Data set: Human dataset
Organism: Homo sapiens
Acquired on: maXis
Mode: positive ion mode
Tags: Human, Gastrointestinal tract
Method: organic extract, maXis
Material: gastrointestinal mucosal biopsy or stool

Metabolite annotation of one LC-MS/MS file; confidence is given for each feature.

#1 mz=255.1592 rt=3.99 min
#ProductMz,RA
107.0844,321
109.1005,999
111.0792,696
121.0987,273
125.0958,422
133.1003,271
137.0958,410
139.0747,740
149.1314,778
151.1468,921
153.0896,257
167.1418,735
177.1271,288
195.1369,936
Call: Ion formula C14H23O4+; adduct and structure open. Estimated probability 1.00.
Annotated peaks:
107.0844 C8H11+
109.1005 C8H13+
111.0792 C7H11O+
125.0958 C8H13O+
133.1003 C10H13+
137.0958 C9H13O+
139.0747 C8H11O2+
149.1314 C11H17+
151.1468 C11H19+
153.0896 C9H13O2+
167.1418 C11H19O+
177.1271 C12H17O+
195.1369 C12H19O2+

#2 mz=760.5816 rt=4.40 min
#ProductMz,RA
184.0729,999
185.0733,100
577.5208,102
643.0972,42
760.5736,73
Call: phosphatidylcholine; PC 34:1; C42H82NO8P; [M+H]+.

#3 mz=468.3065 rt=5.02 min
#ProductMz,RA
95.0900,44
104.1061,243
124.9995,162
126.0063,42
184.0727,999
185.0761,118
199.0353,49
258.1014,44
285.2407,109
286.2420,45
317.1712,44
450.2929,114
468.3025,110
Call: [M+H]+ of LPC 14:0, C22H46NO7P (rule-based lipid annotation).
Annotated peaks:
104.1061 C5H14NO+
124.9995 C2H6O4P+
199.0353 C5H12O6P+
285.2407 C17H33O3+
317.1712 C12H30O7P+
450.2929 C22H45NO6P+
468.3025 C22H47NO7P+ (precursor)

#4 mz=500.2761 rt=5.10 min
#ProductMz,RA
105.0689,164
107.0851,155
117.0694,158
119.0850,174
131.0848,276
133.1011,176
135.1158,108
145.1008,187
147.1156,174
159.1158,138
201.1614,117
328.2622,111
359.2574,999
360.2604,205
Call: Level 3: LPE 20:5 | C25H42NO7P | [M+H]+. Double-bond position and branching are not determined.
Annotated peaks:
105.0689 C8H9+
107.0851 C8H11+
117.0694 C9H9+
119.0850 C9H11+
131.0848 C10H11+
133.1011 C10H13+
135.1158 C10H15+
145.1008 C11H13+
147.1156 C11H15+
159.1158 C12H15+
328.2622 C22H34NO+
359.2574 C23H35O3+

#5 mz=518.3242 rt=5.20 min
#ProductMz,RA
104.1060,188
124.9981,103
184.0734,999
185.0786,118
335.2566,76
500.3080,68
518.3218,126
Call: Fragments are those of a lysophosphatidylcholine. Mass fits LPC 18:3, C26H48NO7P, as [M+H]+.
Annotated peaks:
104.1060 C5H14NO+
124.9981 C2H6O4P+
335.2566 C21H35O3+
500.3080 C26H47NO6P+
518.3218 C26H49NO7P+ (precursor)

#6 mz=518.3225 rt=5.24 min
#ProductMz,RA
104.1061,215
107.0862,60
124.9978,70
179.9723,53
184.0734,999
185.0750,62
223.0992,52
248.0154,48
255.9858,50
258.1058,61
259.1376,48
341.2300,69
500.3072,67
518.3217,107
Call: [M+H]+ of LPC 18:3, C26H48NO7P (rule-based lipid annotation). The chain is known only by its carbons and double bonds.
Annotated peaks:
104.1061 C5H14NO+
107.0862 C8H11+
518.3217 C26H49NO7P+ (precursor)

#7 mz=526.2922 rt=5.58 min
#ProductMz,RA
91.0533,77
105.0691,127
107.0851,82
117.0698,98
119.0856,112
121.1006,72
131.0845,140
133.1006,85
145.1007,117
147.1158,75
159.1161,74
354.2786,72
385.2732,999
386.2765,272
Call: Fragments are those of a lysophosphatidylethanolamine. Mass fits LPE 22:6, C27H44NO7P, as [M+H]+.
Annotated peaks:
91.0533 C7H7+
105.0691 C8H9+
107.0851 C8H11+
117.0698 C9H9+
119.0856 C9H11+
121.1006 C9H13+
131.0845 C10H11+
133.1006 C10H13+
145.1007 C11H13+
147.1158 C11H15+
159.1161 C12H15+
385.2732 C25H37O3+

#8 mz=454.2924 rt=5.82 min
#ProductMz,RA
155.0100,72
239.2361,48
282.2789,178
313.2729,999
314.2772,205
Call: Level 3: LPE 16:0 | C21H44NO7P | [M+H]+. Branching and the place of the chain on the backbone are not determined.
Annotated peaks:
155.0100 C3H8O5P+
239.2361 C16H31O+
282.2789 C18H36NO+
313.2729 C19H37O3+

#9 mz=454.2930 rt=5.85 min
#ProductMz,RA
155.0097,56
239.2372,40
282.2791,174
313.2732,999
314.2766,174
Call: lysophosphatidylethanolamine; LPE 16:0; C21H44NO7P; [M+H]+.
Annotated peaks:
155.0097 C3H8O5P+
239.2372 C16H31O+
282.2791 C18H36NO+
313.2732 C19H37O3+

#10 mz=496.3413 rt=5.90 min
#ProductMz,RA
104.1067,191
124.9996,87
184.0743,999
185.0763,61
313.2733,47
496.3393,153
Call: [M+H]+ of LPC 16:0, C24H50NO7P (rule-based lipid annotation). The spectrum gives chain length, not branching or attachment site.
Annotated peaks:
104.1067 C5H14NO+
124.9996 C2H6O4P+
313.2733 C19H37O3+
496.3393 C24H51NO7P+ (precursor)

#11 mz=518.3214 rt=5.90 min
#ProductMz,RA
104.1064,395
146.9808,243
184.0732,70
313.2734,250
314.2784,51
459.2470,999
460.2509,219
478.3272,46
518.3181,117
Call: [M+Na]+ of LPC 16:0, C24H50NO7P. Estimated probability 0.95.
Annotated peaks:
104.1064 C5H14NO+
146.9808 C2H5NaO4P+
313.2734 C19H37O3+
459.2470 C21H41NaO7P+
518.3181 C24H50NNaO7P+ (precursor)

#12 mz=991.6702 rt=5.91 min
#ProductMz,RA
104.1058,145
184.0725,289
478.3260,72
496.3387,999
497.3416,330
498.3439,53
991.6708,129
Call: Ion formula C48H101N2O14P2+; adduct and structure open. Class: Glycerophospholipids. Estimated probability 0.98.
Annotated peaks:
104.1058 C5H14NO+
991.6708 C48H101N2O14P2+ (precursor)

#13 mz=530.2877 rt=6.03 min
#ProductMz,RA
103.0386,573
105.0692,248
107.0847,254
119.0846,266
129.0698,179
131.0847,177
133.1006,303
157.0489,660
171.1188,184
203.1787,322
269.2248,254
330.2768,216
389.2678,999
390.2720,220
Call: Ion formula C26H45NO8P+; adduct and structure open. Class: Glycerophospholipids. Estimated probability 0.98.
Annotated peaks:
103.0386 C4H7O3+
105.0692 C8H9+
107.0847 C8H11+
119.0846 C9H11+
129.0698 C10H9+
131.0847 C10H11+
133.1006 C10H13+
157.0489 C7H9O4+
203.1787 C15H23+
269.2248 C20H29+
330.2768 C22H36NO+
389.2678 C24H37O4+

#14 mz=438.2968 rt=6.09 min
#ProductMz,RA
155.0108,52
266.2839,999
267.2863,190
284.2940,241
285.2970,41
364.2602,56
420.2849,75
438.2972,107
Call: [M+H]+ of LPE O-16:1, C21H44NO6P; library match, given at the level the spectrum supports. Compound class: ether lysophosphatidylethanolamine.
Annotated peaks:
155.0108 C3H8O5P+
266.2839 C18H36N+
284.2940 C18H38NO+
364.2602 C18H39NO4P+
420.2849 C21H43NO5P+
438.2972 C21H45NO6P+ (precursor)

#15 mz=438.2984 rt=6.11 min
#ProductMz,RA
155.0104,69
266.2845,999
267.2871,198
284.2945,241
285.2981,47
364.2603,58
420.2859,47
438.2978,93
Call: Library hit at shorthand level: LPE O-16:1 | C21H44NO6P | [M+H]+. Class: ether lysophosphatidylethanolamine.
Annotated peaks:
155.0104 C3H8O5P+
266.2845 C18H36N+
284.2945 C18H38NO+
364.2603 C18H39NO4P+
420.2859 C21H43NO5P+
438.2978 C21H45NO6P+ (precursor)

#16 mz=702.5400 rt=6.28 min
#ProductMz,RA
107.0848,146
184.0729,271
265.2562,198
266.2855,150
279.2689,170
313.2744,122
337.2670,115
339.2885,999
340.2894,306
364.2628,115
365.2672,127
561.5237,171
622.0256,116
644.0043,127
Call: Ion formula C39H77NO7P+; adduct and structure open. Class: Glycerophospholipids. Estimated probability 0.98.
Annotated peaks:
107.0848 C8H11+
266.2855 C18H36N+
279.2689 C19H35O+
313.2744 C19H37O3+
339.2885 C21H39O3+
365.2672 C22H37O4+
561.5237 C37H69O3+

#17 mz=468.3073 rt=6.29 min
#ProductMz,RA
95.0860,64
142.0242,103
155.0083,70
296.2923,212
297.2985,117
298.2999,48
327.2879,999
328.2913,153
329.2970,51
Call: LPE 17:0, C22H46NO7P, [M+H]+; lysophosphatidylethanolamine by its class-specific fragments.
Annotated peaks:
95.0860 C7H11+
296.2923 C19H38NO+
327.2879 C20H39O3+

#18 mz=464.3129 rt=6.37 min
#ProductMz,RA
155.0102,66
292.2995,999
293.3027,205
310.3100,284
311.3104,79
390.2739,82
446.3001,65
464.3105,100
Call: LPE O-18:2, C23H46NO6P, [M+H]+ (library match). Class: ether lysophosphatidylethanolamine.
Annotated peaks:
155.0102 C3H8O5P+
292.2995 C20H38N+
310.3100 C20H40NO+
390.2739 C20H41NO4P+
446.3001 C23H45NO5P+
464.3105 C23H47NO6P+ (precursor)

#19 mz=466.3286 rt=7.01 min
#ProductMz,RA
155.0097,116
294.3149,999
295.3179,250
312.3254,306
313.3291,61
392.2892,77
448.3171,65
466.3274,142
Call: Ion C23H49NO6P+, likely [M+H]+ of C23H48NO6P; structure open. Class: Glycerophospholipids. Estimated probability 0.98.
Candidates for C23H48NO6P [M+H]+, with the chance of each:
CCCCCCCCC=CCCCCCCCCNCCOP(=O)(O)OCC(O)CO (in silico) (9%)
something else (91%)
Annotated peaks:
155.0097 C3H8O5P+
294.3149 C20H40N+
312.3254 C20H42NO+
392.2892 C20H43NO4P+
448.3171 C23H47NO5P+
466.3274 C23H49NO6P+ (precursor)

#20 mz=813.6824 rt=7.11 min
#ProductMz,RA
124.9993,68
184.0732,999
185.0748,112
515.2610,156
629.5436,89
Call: SM 42:2;O2, C47H93N2O6P, [M+H]+; sphingomyelin by its class-specific fragments.
Annotated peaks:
124.9993 C2H6O4P+
